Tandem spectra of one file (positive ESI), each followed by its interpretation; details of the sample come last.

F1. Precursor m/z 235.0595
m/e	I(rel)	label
235.0596	100	C12H11O5+ (precursor)
151.0381	95	C8H7O3+ (C4H4O2 lost)
190.0620	68	C11H10O3+•
191.0689	36	C11H11O3+ (CO2 lost)
217.0494	33	C12H9O4+ (H2O lost)
193.0488	22	C10H9O4+ (C2H2O lost)
161.0595	18	C10H9O2+ (C2H2O3 lost)
152.0416	8
135.0793	8	C9H11O+ (C3O4 lost)
176.0456	6
162.0654	5
125.0585	4
192.0729	4
163.0736	3
218.0528	3
189.0537	3
194.0519	2
117.0694	2
Annotation: C12H11O5+; most likely C12H10O5 as [M+H]+. No structure assigned. RT 172 s.
Ranked candidates for C12H10O5 [M+H]+: Cc1cc(O)cc2oc(CC(=O)O)cc(=O)c12 (in silico): 0.09; 2-(5-hydroxy-7-methyl-2-oxochromen-4-yl)acetic acid, Cc1cc(O)c2c(CC(=O)O)cc(=O)oc2c1: 0.05; COc1ccc2c(CC(=O)O)cc(=O)oc2c1: 0.03; something else: 0.83

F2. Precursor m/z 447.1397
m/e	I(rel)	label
262.0707	100	C13H12NO5+ (C8H11NO4 lost)
234.0757	67	C12H12NO4+
206.0804	66	C11H12NO3+
247.0462	13	C12H9NO5+•
263.0740	12
235.0793	10
193.0488	7	C10H9O4+
207.0834	7
191.0571	5
178.0610	4
236.0883	4
165.0525	4
192.0647	3	C10H10NO3+
303.0978	3
176.0368	3
221.0663	3
179.0693	2	C10H11O3+
243.0772	2
248.0514	2
120.0445	2	C7H6NO+
Annotation: [M+H]+ of Trichodermamide C (C21H22N2O9); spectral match. O=c1oc2c(OC)c(OC)ccc2cc1N(C)C(=O)C1=NOC2C(O)C=CC(O)C2(O)C1. RT 178 s.

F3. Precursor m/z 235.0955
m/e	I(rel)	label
185.0591	100	C12H9O2+ (CH6O2 lost)
217.0854	75	C13H13O3+ (H2O lost)
157.0641	61	C11H9O+ (C2H6O3 lost)
174.0676	38
202.0615	29	C12H10O3+•
128.0607	25	C10H8+•
186.0664	24	C12H10O2+•
129.0679	20
189.0904	19	C12H13O2+ (CH2O2 lost)
158.0699	17
187.0731	12
141.0695	11	C11H9+ (C2H6O4 lost)
145.0635	11	C10H9O+ (C3H6O3 lost)
131.0475	10	C9H7O+ (C4H8O3 lost)
235.0955	9	C13H15O4+ (precursor)
144.0562	9
159.0797	9	C11H11O+ (C2H4O3 lost)
161.0581	8	C10H9O2+ (C3H6O2 lost)
184.0511	8
155.0593	8
139.0538	7	C11H7+ (C2H8O4 lost)
115.0535	7	C9H7+ (C4H8O4 lost)
146.0711	6
175.0702	6
218.0901	6
159.0423	5	C10H7O2+ (C3H8O2 lost)
169.0701	5
161.0954	5	C11H13O+ (C2H2O3 lost)
Annotation: C13H15O4+; most likely C13H14O4 as [M+H]+. No structure assigned. RT 182 s.

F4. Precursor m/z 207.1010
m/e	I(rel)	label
91.0538	100	C7H7+ (C5H8O3 lost)
147.0800	94	C10H11O+ (C2H4O2 lost)
119.0850	86	C9H11+ (C3H4O3 lost)
105.0693	37	C8H9+ (C4H6O3 lost)
99.0430	34
117.0682	28	C9H9+ (C3H6O3 lost)
128.0611	22	C10H8+•
143.0842	20	C11H11+ (CH2O2 + H2O lost)
103.0531	14	C8H7+ (C4H8O3 lost)
133.1008	13	C10H13+ (C2H2O3 lost)
105.0427	12
104.0618	10	C8H8+•
115.0547	10
93.0679	10
129.0676	9
77.0380	9	C6H5+ (C6H10O3 lost)
79.0536	8	C6H7+ (C6H8O3 lost)
131.0852	8	C10H11+ (C2H4O3 lost)
161.0969	6
120.0877	5
148.0851	4
92.0559	4
134.0715	4
162.0978	3
71.0490	3
145.0636	3	C10H9O+ (C2H6O2 lost)
106.0452	3
116.0615	3
Annotation: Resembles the [M+H-H2O]+ spectrum of acremine A (CC(C)(O)C=CC1=CC(=O)C(C)(O)CC1O, m/z 209.1172); the precursor differs by -H2. Ion formula C12H15O3+. Treat the relationship as a lead only. RT 184 s.

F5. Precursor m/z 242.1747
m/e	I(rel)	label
109.0639	100	C7H9O+ (C6H15NO2 lost)
81.0694	79	C6H9+ (C7H15NO3 lost)
79.0538	39	C6H7+ (C7H17NO3 lost)
126.0907	27	C7H12NO+ (C6H12O2 lost)
110.0677	7
82.0727	5
224.1652	5
108.0800	3
105.0443	3
80.0569	3
98.0959	2
Annotation: C13H24NO3+; most likely C13H23NO3 as [M+H]+. No structure assigned. RT 194 s.
Ranked candidates for C13H23NO3 [M+H]+: CC=CC=C(C)C(=O)NC(CO)C(C)(O)CC: 0.30; something else: 0.70

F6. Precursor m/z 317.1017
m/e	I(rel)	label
287.0549	100	C15H11O6+ (C2H6 lost)
302.0782	57	C16H14O6+•
317.1023	44	C17H17O6+ (precursor)
274.0821	33	C15H14O5+•
257.0806	32	C15H13O4+ (C2H4O2 lost)
273.0750	30	C15H13O5+ (C2H4O lost)
259.0597	25	C14H11O5+ (C3H6O lost)
288.0578	18
285.0756	17	C16H13O5+ (CH4O lost)
258.0868	13
240.0772	11	C15H12O3+•
268.0727	11	C16H12O4+•
242.0585	10
243.0649	9	C14H11O4+ (C3H6O2 lost)
303.0820	8
231.0646	8	C13H11O4+ (C4H6O2 lost)
301.0704	8	C16H13O6+ (CH4 lost)
256.0726	7
286.0819	7
245.0793	7	C14H13O4+ (C3H4O2 lost)
272.0684	7
260.0653	6
275.0872	6
255.0644	6	C15H11O4+ (C2H6O2 lost)
271.0591	6	C15H11O5+ (C2H6O lost)
229.0849	6	C14H13O3+ (C3H4O3 lost)
227.0692	5	C14H11O3+ (C3H6O3 lost)
232.0708	5
Annotation: Composition C17H17O6+; not identified further. RT 200 s.

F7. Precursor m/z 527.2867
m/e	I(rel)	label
136.0751	100	C8H10NO+
120.0799	84	C8H10N+
265.1568	37	C19H21O+
283.1455	21	C22H19+
219.1492	19
235.1441	16
209.0771	16
225.1077	14	C7H17N2O6+
311.1414	14
263.1358	12
167.0839	11	C13H11+
265.1021	10
283.1184	9	C15H15N4O2+
341.1539	9
118.0845	9
267.1207	9	C14H19O5+
281.1360	9	C15H21O5+
323.1453	8
255.1220	8
295.1524	8
137.0786	8
266.1578	7
236.1394	7
115.0728	7
181.0819	7	C5H13N2O5+
123.0384	7
137.0551	7	C3H9N2O4+
313.1279	7	C16H17N4O3+
Annotation: C28H39N4O6+; most likely C28H38N4O6 as [M+H]+. No structure assigned. RT 203 s.
Ranked candidates for C28H38N4O6 [M+H]+: CC(C)C(N)C(=O)NC(Cc1ccc(O)cc1)C(=O)NC(Cc1ccccc1)C(=O)NC(C(=O)O)C(C)C (in silico): 0.19; something else: 0.81

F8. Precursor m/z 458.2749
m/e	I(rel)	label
230.1381	100	C11H20NO4+
173.0790	24	C8H13O4+
123.1154	17	C9H15+
231.1422	16
129.0544	11	C6H9O3+
101.0232	10	C4H5O3+
458.2748	9	C23H40NO8+ (precursor)
256.1537	7	C13H22NO4+
102.0908	6	C5H12NO+
99.0424	5
174.0833	5
84.0807	5	C5H10N+
123.0412	3
273.0714	3
190.1070	3
255.1197	3
95.0872	3
197.0776	2
124.1186	2
Annotation: C23H40NO8+; most likely C23H39NO8 as [M+H]+. No structure assigned. RT 204 s.
Ranked candidates for C23H39NO8 [M+H]+: CCOC(=O)CCC(=O)OCCN1C(C)(C)CC(OC(=O)CCC(=O)OCC)CC1(C)C (in silico): 0.22; something else: 0.78

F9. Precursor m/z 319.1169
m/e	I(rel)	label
175.0382	100	C10H7O3+ (C7H12O3 lost)
205.0475	67	C11H9O4+ (C6H10O2 lost)
193.0491	47	C10H9O4+ (C7H10O2 lost)
181.0490	45	C9H9O4+ (C8H10O2 lost)
273.1114	17	C16H17O4+ (CH2O2 lost)
119.0480	16	C8H7O+
301.1082	16
101.0582	9	C5H9O2+
319.1140	9	C17H19O6+ (precursor)
176.0399	9
147.0440	8	C9H7O2+ (C8H12O4 lost)
206.0527	7
289.1070	7
194.0532	7
229.0480	6	C13H9O4+ (C4H10O2 lost)
283.0981	6
274.1133	6
97.0647	5	C6H9O+
259.0978	5
109.0640	4	C7H9O+
245.0804	4	C14H13O4+ (C3H6O2 lost)
270.0870	4
247.0948	4
69.0324	4
263.0901	3
123.0790	3
241.0854	3
166.0254	3
Annotation: C17H19O6+; most likely C17H18O6 as [M+H]+. No structure assigned. RT 221 s.
Ranked candidates for C17H18O6 [M+H]+: CC(=CCc1c(O)c2c(c(C)c1C=O)COC2=O)CCC(=O)O: 0.10; something else: 0.90

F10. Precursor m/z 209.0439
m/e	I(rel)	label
209.0440	100	C10H9O5+ (precursor)
136.0147	73	C7H4O3+•
166.0247	49	C8H6O4+•
138.0300	45	C7H6O3+•
179.0329	20	C9H7O4+ (CH2O lost)
181.0483	20	C9H9O4+ (CO lost)
135.0065	19
151.0366	16
123.0073	15
108.0200	14	C6H4O2+•
95.0124	12	C5H3O2+ (C5H6O3 lost)
149.0239	11
150.0306	10	C8H6O3+•
121.0279	10	C7H5O2+ (C3H4O3 lost)
137.0213	7
120.0187	5
182.0524	4
126.0300	4
110.0343	4
184.0340	3
141.0165	3	C6H5O4+ (C4H4O lost)
125.0585	3	C7H9O2+ (C3O3 lost)
167.0318	3
109.0252	3
180.0340	3
122.0327	3
123.0788	3
95.0486	2
Annotation: Composition C10H9O5+; not identified further. RT 224 s.

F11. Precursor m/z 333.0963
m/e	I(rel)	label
209.0440	100	C10H9O5+ (C7H8O2 lost)
165.0541	16
210.0470	12
151.0382	8	C8H7O3+ (C9H10O4 lost)
195.0640	8
219.0282	8	C11H7O5+ (C6H10O2 lost)
181.0489	5	C9H9O4+ (C8H8O3 lost)
179.0327	4	C9H7O4+ (C8H10O3 lost)
237.0382	3	C11H9O6+ (C6H8O lost)
166.0248	3
136.0152	2
Annotation: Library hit: sulochrin; C17H16O7; [M+H]+; COC(=O)c1cc(O)cc(OC)c1C(=O)c1c(O)cc(C)cc1O. RT 225 s.

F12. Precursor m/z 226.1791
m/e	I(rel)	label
81.0691	100	C6H9+ (C7H15NO2 lost)
109.0638	70	C7H9O+ (C6H15NO lost)
79.0537	53	C6H7+ (C7H17NO2 lost)
105.0432	10
181.0519	5
121.1006	4	C9H13+ (C4H11NO2 lost)
77.0371	4
82.0726	4
110.0675	3
206.0568	3
113.9634	3
203.0353	3
105.0693	3
126.0878	3
135.0800	3
95.0477	2
121.0271	2
166.0242	2
197.0102	2
164.0112	2
214.0610	2
205.0481	2
149.0953	2
123.0804	2
169.0007	2
155.0028	2
131.0890	2
135.0434	2
Annotation: Composition C13H24NO2+; not identified further. RT 229 s.

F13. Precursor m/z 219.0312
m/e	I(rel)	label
156.0673	100	C10H8N2+•
164.0255	69	C9H7ClN+ (C2HNO lost)
191.0364	18	C10H8ClN2+ (CO lost)
155.0601	16	C10H7N2+ (CHClO lost)
166.0221	15
141.0565	15	C10H7N+•
129.0561	14	C9H7N+•
176.0259	12	C10H7ClN+ (HNCO lost)
190.0286	12	C10H7ClN2+•
219.0315	11	C11H8ClN2O+ (precursor)
184.0630	9
149.0147	7	C9H6Cl+ (C2H2N2O lost)
157.0705	7
128.0487	6	C9H6N+ (C2H2ClNO lost)
163.0170	5
165.0284	5
140.0486	5	C10H6N+ (CH2ClNO lost)
193.0329	4
192.0306	3
178.0203	3
130.0623	2
189.0196	2
Annotation: C11H8ClN2O+; most likely C11H7ClN2O as [M+H]+. No structure assigned. RT 232 s.

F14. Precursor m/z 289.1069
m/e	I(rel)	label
221.0800	100	C12H13O4+ (C4H4O lost)
181.0492	75	C9H9O4+ (C7H8O lost)
135.0433	31	C8H7O2+ (C8H10O3 lost)
206.0562	22	C11H10O4+•
222.0836	17
166.0258	8
191.0332	6	C10H7O4+ (C6H10O lost)
165.0904	5
138.0316	5
182.0524	5
107.0474	5
79.0530	4	C6H7+
207.0622	3
155.0702	3
162.0687	3
136.0474	2
153.0537	2
105.0449	2
105.0663	2
Annotation: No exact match. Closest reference: Dechlorogriseofulvin, COC1=CC(=O)CC(C)C12Oc1cc(OC)cc(OC)c1C2=O ([M+H]+ 319.1176), shifted by -30.0106 (-CH2O). Formula C16H16O5, [M+H]+. The scaffold is a hypothesis. RT 235 s.

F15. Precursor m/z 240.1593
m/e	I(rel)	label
81.0693	100	C6H9+ (C7H13NO3 lost)
109.0639	90	C7H9O+ (C6H13NO2 lost)
79.0538	63	C6H7+ (C7H15NO3 lost)
110.0676	5
105.0433	4
77.0376	3
82.0735	3
80.0586	3
Annotation: Composition C13H22NO3+; not identified further. RT 235 s.

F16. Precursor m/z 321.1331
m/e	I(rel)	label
207.0647	100	C11H11O4+ (C6H10O2 lost)
159.0433	37	C10H7O2+ (C7H14O4 lost)
177.0540	23	C10H9O3+ (C7H12O3 lost)
208.0683	10
195.0648	5	C10H11O4+ (C7H10O2 lost)
160.0474	4
181.0484	3
103.0537	2
178.0577	2
165.0541	2
275.1291	2
285.1123	2
Annotation: [M+H]+, C17H20O6, COc1c(C)c2c(c(O)c1CC=C(C)CCC(=O)O)C(=O)OC2, mycophenolic acid [level 2]. RT 239 s.

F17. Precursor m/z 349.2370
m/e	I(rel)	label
190.0983	100	C12H14O2+•
189.0904	51	C12H13O2+ (C9H20O2 lost)
179.1056	32	C11H15O2+ (C10H18O2 lost)
143.0844	28	C11H11+
215.0096	28
165.0534	26	C9H9O3+ (C12H24O lost)
191.1025	19
161.0945	18	C11H13O+ (C10H20O3 lost)
145.0998	16	C11H13+
133.1013	12	C10H13+
172.0876	11	C12H12O+•
321.0166	11
285.0525	11
336.0392	11
105.0691	8	C8H9+
119.0856	8	C9H11+
131.0849	6	C10H11+
163.1104	6	C11H15O+ (C10H18O3 lost)
349.2367	6	C21H33O4+ (precursor)
171.0797	6	C12H11O+ (C9H22O3 lost)
144.0890	5
157.0639	5	C11H9O+ (C10H24O3 lost)
243.1366	4
199.9869	4
173.0938	4
137.0575	4
128.0617	4
162.1006	3
Annotation: Composition C21H33O4+; not identified further. RT 246 s.

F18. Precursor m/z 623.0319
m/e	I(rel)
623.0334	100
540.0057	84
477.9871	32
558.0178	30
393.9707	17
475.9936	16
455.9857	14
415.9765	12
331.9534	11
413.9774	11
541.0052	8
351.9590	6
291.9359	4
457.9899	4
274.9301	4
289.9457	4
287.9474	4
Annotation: No annotation. RT 248 s.

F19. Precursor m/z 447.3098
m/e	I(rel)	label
269.1888	100	C19H25O+ (C8H18O4 lost)
287.1998	45	C19H27O2+ (C8H16O3 lost)
251.1802	38
270.1932	34
123.0784	21
97.0649	19	C6H9O+
121.0993	19
131.0485	19	C9H7O+
161.1340	18
273.2169	17
271.2040	16	C19H27O+ (C8H16O4 lost)
288.2082	14	C19H28O2+•
195.1172	12
252.1826	12
107.0854	12	C8H11+
429.3004	11
175.1091	11
447.3120	10	C27H43O5+ (precursor)
123.0409	10
445.3154	10
119.0873	10
133.1024	9
209.1337	9
371.2650	9
169.0887	9
219.1007	9	C13H15O3+
137.0929	9
95.0508	9
Annotation: Composition C27H43O5+; not identified further. RT 261 s.

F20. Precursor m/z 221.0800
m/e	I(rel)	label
206.0566	100	C11H10O4+•
221.0812	89	C12H13O4+ (precursor)
178.0611	34	C10H10O3+•
177.0534	33	C10H9O3+ (C2H4O lost)
205.0474	13	C11H9O4+ (CH4 lost)
207.0590	12
188.0451	9
160.0529	7
150.0656	6
149.0579	5	C9H9O2+ (C3H4O2 lost)
175.0763	4
163.0385	4
132.0535	4
157.0639	3
129.0679	3
149.0216	3
179.0682	3
189.0527	3	C11H9O3+ (CH4O lost)
164.0462	3
158.0670	2
Annotation: [M+H]+ of C12H12O4. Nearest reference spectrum Eugenitin, COc1cc2oc(C)cc(=O)c2c(O)c1C; the fit is partial, so an isomer is as likely. RT 263 s.

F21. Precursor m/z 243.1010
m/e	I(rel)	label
155.0843	100	C12H11+ (C3H4O3 lost)
165.0686	99	C13H9+ (C2H6O3 lost)
131.0478	97	C9H7O+ (C6H8O2 lost)
243.1010	54	C15H15O3+ (precursor)
103.0535	54	C8H7+ (C7H8O3 lost)
166.0757	42
152.0609	36	C12H8+•
153.0674	32
154.0740	32
183.0792	31	C13H11O+ (C2H4O2 lost)
129.0685	24	C10H9+ (C5H6O3 lost)
155.0587	19
156.0878	19
141.0684	17	C11H9+ (C4H6O3 lost)
168.0540	17
128.0608	16	C10H8+•
182.0730	15
111.0440	13
115.0536	13	C9H7+ (C6H8O3 lost)
197.0960	13	C14H13O+ (CH2O2 lost)
187.1109	13	C13H15O+ (C2O2 lost)
215.1053	13	C14H15O2+ (CO lost)
109.1005	11
211.0774	11
200.0812	11	C13H12O2+•
167.0825	10
91.0549	10
97.0620	10
Annotation: Level 3: related to the [M+H]+ ion of Desmethoxyyangonin, COc1cc(C=Cc2ccccc2)oc(=O)c1, with +CH2 (+14.0157 Da). Likely C15H14O3, observed as [M+H]+. The scaffold is a hypothesis. RT 264 s.

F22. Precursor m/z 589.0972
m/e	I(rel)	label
470.0625	100	C26H14O9+•
441.0617	80
511.0658	73
469.0548	65
483.0715	59
313.0331	57	C16H9O7+
247.0585	50	C13H11O5+
231.0280	44	C12H7O5+
259.0585	42	C14H11O5+
442.0667	39
571.0865	39	C30H19O12+ (H2O lost)
287.0545	39	C15H11O6+
288.0609	34	C15H12O6+•
515.0622	33
484.0759	32	C27H16O9+•
453.0600	32
529.0811	29
512.0678	29
471.0660	28
275.0569	24
589.0993	23	C30H21O13+ (precursor)
413.0630	23	C24H13O7+ (C6H8O6 lost)
513.0777	22	C28H17O10+ (C2H4O3 lost)
424.0586	22
123.0415	21
473.0506	17
425.0601	17
97.0637	16	C6H9O+
Annotation: Composition C30H21O13+; not identified further. RT 277 s.
Ranked candidates for C30H22O14 [M+H-H2O]+: Xanthoepocin 130120, COC12OC1(C13OC1(OC)C(=O)c1cc4cc(C)oc(=O)c4c(O)c1C3O)C(O)c1c(cc3cc(C)oc(=O)c3c1O)C2=O: 0.30; Diaporine, COC12OC1(C13OC1(OC)C(=O)c1cc4oc(C)cc(=O)c4c(O)c1C3O)C(O)c1c(cc3oc(C)cc(=O)c3c1O)C2=O: 0.05; something else: 0.65

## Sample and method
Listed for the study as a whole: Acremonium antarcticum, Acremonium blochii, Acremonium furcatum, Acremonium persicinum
Instrument: impact HD
Preparation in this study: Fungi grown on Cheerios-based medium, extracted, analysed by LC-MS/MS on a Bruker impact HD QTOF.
Method: LC-MS/MS, Bruker impact HD
Medium: Cheerios-based medium
Title: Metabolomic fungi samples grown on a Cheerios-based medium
